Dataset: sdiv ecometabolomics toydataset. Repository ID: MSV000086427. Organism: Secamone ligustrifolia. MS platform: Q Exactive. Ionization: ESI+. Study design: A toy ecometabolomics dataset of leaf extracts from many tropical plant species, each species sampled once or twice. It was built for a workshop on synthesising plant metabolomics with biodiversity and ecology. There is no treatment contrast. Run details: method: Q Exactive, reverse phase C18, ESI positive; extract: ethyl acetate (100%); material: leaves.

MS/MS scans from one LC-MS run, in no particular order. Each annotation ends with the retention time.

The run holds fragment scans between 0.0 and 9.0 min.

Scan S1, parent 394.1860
71.050 374 C4H7O+
91.055 152 C7H7+
105.071 629 C8H9+
109.066 227 C7H9O+
149.060 165 C9H9O2+
271.097 159
289.107 532 C16H17O5+
327.123 355 C19H19O5+ (loss of CH9NO2)
341.137 167
359.149 1000 C20H23O6+ (loss of H2O + NH3)
Call: Ion C20H28NO7+, likely [M+NH4]+ of C20H24O7; structure open. Observed at 102 s.

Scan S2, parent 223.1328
71.050 205
84.960 36
105.070 36 C8H9+
107.086 34 C8H11+
151.075 953 C9H11O2+ (loss of C4H8O)
153.091 76
163.112 33 C11H15O+ (loss of C2H4O2)
177.128 224 C12H17O+ (loss of CH2O2)
205.122 114 C13H17O2+ (loss of H2O)
223.133 1000 C13H19O3+ (precursor)
Call: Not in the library, but it fragments like 1-[3-hydroxy-2-(2-hydroxypropan-2-yl)-2,3-dihydro-1-benzofuran-5-yl]ethanone (CC(=O)c1ccc2c(c1)C(O)C(C(C)(C)O)O2) offset by -13.9793 = +H2 -O. 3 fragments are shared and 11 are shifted. Likely C13H18O3, observed as [M+H]+. The formula is firmer than the structure. Observed at 131 s.

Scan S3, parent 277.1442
161.096 207 C11H13O+
189.091 627 C12H13O2+ (loss of C4H8O2)
193.086 354 C11H13O3+ (loss of C5H8O)
206.094 194 C12H14O3+•
207.102 635 C12H15O3+ (loss of C4H6O)
235.097 1000 C13H15O4+ (loss of C3H6)
235.132 986
249.148 1000
259.132 261
277.143 994 C16H21O4+ (precursor)
Call: Ion formula C16H21O4+; adduct and structure open. Observed at 98 s.

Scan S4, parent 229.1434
61.012 53
71.050 654 C4H7O+
85.873 41
95.086 186 C7H11+
111.081 48 C7H11O+
150.951 258
165.128 163 C11H17O+ (loss of CH2O2 + H2O)
183.138 1000 C11H19O2+ (loss of CH2O2)
193.123 206 C12H17O2+ (loss of 2 H2O)
211.133 591
Call: Ion C12H21O4+, likely [M+H]+ of C12H20O4; structure open. Observed at 67 s.

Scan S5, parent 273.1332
71.050 1000 C4H7O+
93.071 405 C7H9+
139.075 792 C8H11O2+
147.117 317 C11H15+
191.107 509 C12H15O2+ (loss of CH6O4)
209.117 775 C12H17O3+ (loss of CH2O2 + H2O)
219.101 357
227.128 684
237.112 972 C13H17O4+ (loss of 2 H2O)
255.123 714 C13H19O5+ (loss of H2O)
Call: Ion C13H21O6+, likely [M+H]+ of C13H20O6; structure open. Observed at 81 s.

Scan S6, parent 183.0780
56.943 37
72.938 62
90.948 31
98.985 1000 H4O4P+ (loss of C6H12)
113.964 340
127.016 336 C2H8O4P+ (loss of C4H8)
131.974 148
141.959 51
155.047 100 C4H12O4P+ (loss of C2H4)
159.969 75
Call: Best structure, with high confidence: Triethyl phosphate, CCOP(=O)(OCC)OCC (C6H15O4P, [M+H]+). Class: Organic phosphoric acids and derivatives. Observed at 117 s.
Chance of each structure for C6H15O4P [M+H]+: Triethyl phosphate, CCOP(=O)(OCC)OCC 97%; not listed 3%

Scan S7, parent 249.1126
71.050 508 C4H7O+
113.060 1000 C6H9O2+
145.029 363 C9H5O2+
157.101 141 C12H13+ (loss of C2H4O4)
185.097 173 C13H13O+ (loss of CH2O2 + H2O)
187.112 113 C13H15O+ (loss of CH2O3)
203.107 165 C13H15O2+ (loss of CH2O2)
213.091 691 C14H13O2+ (loss of 2 H2O)
231.102 562 C14H15O3+ (loss of H2O)
249.113 242 C14H17O4+ (precursor)
Call: Ion formula C14H17O4+; adduct and structure open. Observed at 103 s.

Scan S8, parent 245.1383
69.034 163 C4H5O+
71.050 110 C4H7O+
93.071 172 C7H9+
105.070 157 C8H9+
109.065 129 C7H9O+
137.060 354
145.101 188 C11H13+
163.112 164 C11H15O+ (loss of CH6O4)
191.107 524 C12H15O2+ (loss of 3 H2O)
209.117 1000 C12H17O3+ (loss of 2 H2O)
Call: Ion C12H21O5+, likely [M+H]+ of C12H20O5; structure open. Observed at 73 s.

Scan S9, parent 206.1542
71.087 32
84.960 29
91.055 32
118.066 151 C8H8N+ (loss of C5H12O)
119.050 24
132.081 1000 C9H10N+ (loss of C4H10O)
136.076 34
188.144 58 C13H18N+ (loss of H2O)
206.154 502 C13H20NO+ (precursor)
Call: Ion C13H20NO+, likely [M+H]+ of C13H19NO; structure open. Class: Organooxygen compounds. Observed at 99 s.
Chance of each structure for C13H19NO [M+H]+: 2-(3-methylbutylamino)-1-phenylethanone, CC(C)CCNCC(=O)c1ccccc1 24%; not listed 76%

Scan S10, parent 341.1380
91.055 235 C7H7+
105.070 1000 C8H9+
107.050 98 C7H7O+
123.080 110 C8H11O+
135.044 258 C8H7O2+
149.060 317 C9H9O2+
153.055 148 C8H9O3+
177.054 178 C10H9O3+
195.065 110
341.137 221 C20H21O5+ (precursor)
Call: Ion formula C20H21O5+; adduct and structure open. Observed at 139 s.

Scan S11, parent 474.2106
105.070 286 C8H9+
131.049 1000 C9H7O+
219.065 153 C12H11O4+
255.102 131 C16H15O3+
323.128 570
393.170 203 C24H25O5+ (loss of CH7NO3)
421.165 160 C25H25O6+ (loss of 2 H2O + NH3)
423.182 189
439.175 788 C25H27O7+ (loss of H2O + NH3)
457.186 500 C25H29O8+ (loss of NH3)
Call: Ion C25H32NO8+, likely [M+NH4]+ of C25H28O8; structure open. Observed at 124 s.

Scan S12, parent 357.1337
71.050 284 C4H7O+
131.049 1000 C9H7O+
139.076 242 C8H11O2+
167.071 129 C9H11O3+
183.029 189 C8H7O5+
201.040 857 C8H9O6+
211.112 664 C15H15O+
287.092 642 C16H15O5+ (loss of C4H6O)
307.094 151
357.131 167 C20H21O6+ (precursor)
Call: Ion formula C20H21O6+; adduct and structure open. Observed at 115 s.

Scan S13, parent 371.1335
171.065 173 C8H11O4+
177.128 358 C12H17O+
179.071 293 C10H11O3+
193.123 281 C12H17O2+
209.117 209
215.055 252 C9H11O6+
221.118 1000 C13H17O3+
235.133 332 C14H19O3+
253.143 366
371.132 207 C17H23O9+ (precursor)
Call: Ion formula C17H23O9+; adduct and structure open. Observed at 84 s.

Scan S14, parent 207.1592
55.055 107 C4H7+
57.071 248 C4H9+ (*CCCC)
73.066 30
83.086 58 C6H11+
89.060 1000 C4H9O2+ (*CCOCCO)
101.097 161 C6H13O+ (*CCOCCCC)
107.071 29
133.086 107 C6H13O3+ (*CCOCCOCCO)
151.096 72 C6H15O4+ (*OCCOCCOCCO)
189.091 24
Call: Best structure, with high confidence: Triethylene glycol monobutyl ether, CCCCOCCOCCOCCO (C10H22O4, [M+H]+). Observed at 119 s.
Chance of each structure for C10H22O4 [M+H]+: Triethylene glycol monobutyl ether, CCCCOCCOCCOCCO 96%; not listed 4%

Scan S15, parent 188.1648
59.050 145 C3H7O+
60.045 238 C2H6NO+
71.087 106 C5H11+
74.061 181 C3H8NO+
86.097 51 C5H12N+
100.113 52 C6H14N+ (loss of C4H8O2)
130.123 1000 C7H16NO+ (loss of C3H6O)
146.082 23
170.154 34
188.165 551 C10H22NO2+ (precursor)
Call: Ion C10H22NO2+, likely [M+H]+ of C10H21NO2; structure open. Observed at 58 s.

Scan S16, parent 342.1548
139.039 182 C7H7O3+
175.040 163 C10H7O3+
219.066 173
233.117 207 C14H17O3+
261.112 527 C15H17O4+ (loss of CH7NO3)
263.128 298 C15H19O4+ (loss of CH5NO3)
279.123 156
289.107 648
307.118 727 C16H19O6+ (loss of H2O + NH3)
325.129 1000 C16H21O7+ (loss of NH3)
Call: Ion C16H24NO7+, likely [M+NH4]+ of C16H20O7; structure open. Observed at 90 s.

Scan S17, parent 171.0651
65.039 90
67.055 546 C5H7+
93.034 116
97.065 143 C6H9O+ (loss of C2H2O3)
111.044 313 C6H7O2+ (loss of C2H4O2)
125.060 385 C7H9O2+ (loss of CH2O2)
139.039 1000 C7H7O3+ (loss of CH4O)
153.055 822 C8H9O3+ (loss of H2O)
157.050 549
171.065 175 C8H11O4+ (precursor)
Call: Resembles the [M+H]+ spectrum of 2,6-Dihydroxy-4-Methoxytoluene (COc1cc(O)c(C)c(O)c1, m/z 155.0703); the precursor differs by +O. 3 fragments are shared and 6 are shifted. That gives C8H10O4 ([M+H]+). The scaffold is a hypothesis. Observed at 76 s.

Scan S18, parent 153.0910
71.050 139 C4H7O+ (loss of C5H6O)
81.071 245 C6H9+ (loss of C3H4O2)
91.055 139 C7H7+ (loss of C2H6O2)
93.071 753 C7H9+ (loss of C2H4O2)
107.086 310 C8H11+ (loss of CH2O2)
111.081 750 C7H11O+ (loss of C2H2O)
125.096 166 C8H13O+ (loss of CO)
135.081 204 C9H11O+ (loss of H2O)
135.117 96
153.091 1000 C9H13O2+ (precursor)
Call: Ion formula C9H13O2+; adduct and structure open. Observed at 109 s.

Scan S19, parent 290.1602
71.050 354 C4H7O+
93.070 87 C7H9+
121.065 78 C8H9O+
139.076 87 C8H11O2+
147.117 73 C11H15+
169.050 85
191.107 208 C12H15O2+ (loss of CH9NO4)
237.112 1000 C13H17O4+ (loss of 2 H2O + NH3)
255.123 534
273.134 361 C13H21O6+ (loss of NH3)
Call: Ion C13H24NO6+, likely [M+NH4]+ of C13H20O6; structure open. Observed at 73 s.

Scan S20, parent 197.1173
69.034 152 C4H5O+
85.066 277 C5H9O+
95.050 189 C6H7O+
113.060 555 C6H9O2+ (loss of C5H8O)
134.956 195
137.096 690 C9H13O+ (loss of C2H4O2)
150.951 149
152.967 125
179.107 432 C11H15O2+ (loss of H2O)
197.117 1000 C11H17O3+ (precursor)
Call: Ion formula C11H17O3+; adduct and structure open. Observed at 113 s.

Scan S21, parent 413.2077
160.076 23 C10H10NO+
173.084 119 C11H11NO+•
178.086 21 C10H12NO2+
189.079 59
190.086 42 C11H12NO2+
204.102 1000 C12H14NO2+
210.112 27
222.112 181 C12H16NO3+
230.117 23
413.207 684 C23H29N2O5+ (precursor)
Call: Level 3: C23H28N2O5 | [M+H]+ | Reserpiline or isomer | COC(=O)C1=COC(C)C2CN3CCc4c([nH]c5cc(OC)c(OC)cc45)C3CC12. (Alkaloids and derivatives / Yohimbine alkaloids). Observed at 116 s.

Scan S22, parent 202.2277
58.066 221 C3H8N+
86.097 1000 C5H12N+
157.170 121 C9H21N2+ (loss of C2H7N)
202.228 311 C11H28N3+ (precursor)
Call: Ion formula C11H28N3+; adduct and structure open. Class: Organonitrogen compounds. Observed at 7 s.
Chance of each structure for C11H27N3 [M+H]+: 2,6,10-Trimethyl-2,6,10-triazaundecane, CN(C)CCCN(C)CCCN(C)C 37%; not listed 63%

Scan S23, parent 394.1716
71.050 216 C4H7O+
179.070 185 C10H11O3+
221.118 280 C13H17O3+
255.050 212
267.123 192 C14H19O5+
279.123 164
323.113 314 C16H19O7+ (loss of H9NO3)
341.124 1000 C16H21O8+ (loss of 2 H2O + NH3)
359.135 311 C16H23O9+ (loss of H2O + NH3)
377.146 355 C16H25O10+ (loss of NH3)
Call: Ion C16H28NO10+, likely [M+NH4]+ of C16H24O10; structure open. Observed at 49 s.

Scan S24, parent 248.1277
70.066 761 C4H8N+ pyrrolinium (proline/pyrrolidine immonium)
91.055 37 C7H7+ benzyl/tropylium
100.112 34
105.070 473 C8H9+ (*CCc1ccccc1)
116.071 1000 C5H10NO2+ (*N1CCCC1C(=O)O)
202.123 96 C13H16NO+ (loss of CH2O2)
248.127 173 C14H18NO3+ (precursor)
Call: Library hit: O=C(O)C1CCCN1C(=O)CCc1ccccc1; C14H17NO3; [M+H]+. Observed at 139 s.
